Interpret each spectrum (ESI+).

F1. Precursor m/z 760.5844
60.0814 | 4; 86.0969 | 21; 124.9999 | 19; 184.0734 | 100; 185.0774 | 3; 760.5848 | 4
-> PC 34:1, C42H82NO8P, [M+H]+; phosphatidylcholine by its class-specific fragments. Retention 6.6 min. Energy setting: 40.
Assigned peaks: 760.5848: C42H83NO8P+ (precursor); 184.0734: C5H15NO4P+; 124.9999: C2H6O4P+; 86.0969: C5H12N+

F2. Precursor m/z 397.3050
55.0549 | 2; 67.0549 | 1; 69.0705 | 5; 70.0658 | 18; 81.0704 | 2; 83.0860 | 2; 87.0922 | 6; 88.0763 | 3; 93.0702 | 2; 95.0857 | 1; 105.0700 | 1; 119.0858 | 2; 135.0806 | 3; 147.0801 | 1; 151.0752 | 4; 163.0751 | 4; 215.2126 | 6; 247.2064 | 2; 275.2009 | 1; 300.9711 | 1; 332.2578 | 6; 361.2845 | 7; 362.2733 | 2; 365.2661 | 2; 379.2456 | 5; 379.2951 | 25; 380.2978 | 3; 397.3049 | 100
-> Best ion formula, uncertain: C22H41N2O4+. This ion alone may not settle the call. Confidence 0.75. Retention 6.6 min. Energy setting: 40.
Assigned peaks: 397.3049: C22H41N2O4+ (precursor); 379.2951: C22H39N2O3+ (loss of H2O); 361.2845: C22H37N2O2+ (loss of 2 H2O); 332.2578: C21H34NO2+ (loss of CH7NO2); 247.2064: C17H27O+ (loss of C5H14N2O3); 215.2126: C12H27N2O+ (loss of C10H14O3); 163.0751: C10H11O2+; 151.0752: C9H11O2+; 147.0801: C10H11O+; 135.0806: C9H11O+; 119.0858: C9H11+; 105.0700: C8H9+; 95.0857: C7H11+; 93.0702: C7H9+; 88.0763: C4H10NO+; 87.0922: C4H11N2+; 83.0860: C6H11+; 81.0704: C6H9+; 70.0658: C4H8N+; 69.0705: C5H9+; 67.0549: C5H7+; 55.0549: C4H7+

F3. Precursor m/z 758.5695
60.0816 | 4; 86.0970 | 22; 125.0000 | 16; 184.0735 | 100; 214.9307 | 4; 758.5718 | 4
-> phosphatidylcholine; PC 34:2; C42H80NO8P; [M+H]+. Retention 6.6 min. Energy setting: 40.
Assigned peaks: 758.5718: C42H81NO8P+ (precursor); 184.0735: C5H15NO4P+; 125.0000: C2H6O4P+; 86.0970: C5H12N+; 60.0816: C3H10N+

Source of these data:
Sample origin: Triticum aestivum
Instrument: Thermo Q Exactive HF-X Orbitrap
Extract: 80% methanol
Material: grain
Method: positive polarity, C18
Strain: Zhoumai 22
Sample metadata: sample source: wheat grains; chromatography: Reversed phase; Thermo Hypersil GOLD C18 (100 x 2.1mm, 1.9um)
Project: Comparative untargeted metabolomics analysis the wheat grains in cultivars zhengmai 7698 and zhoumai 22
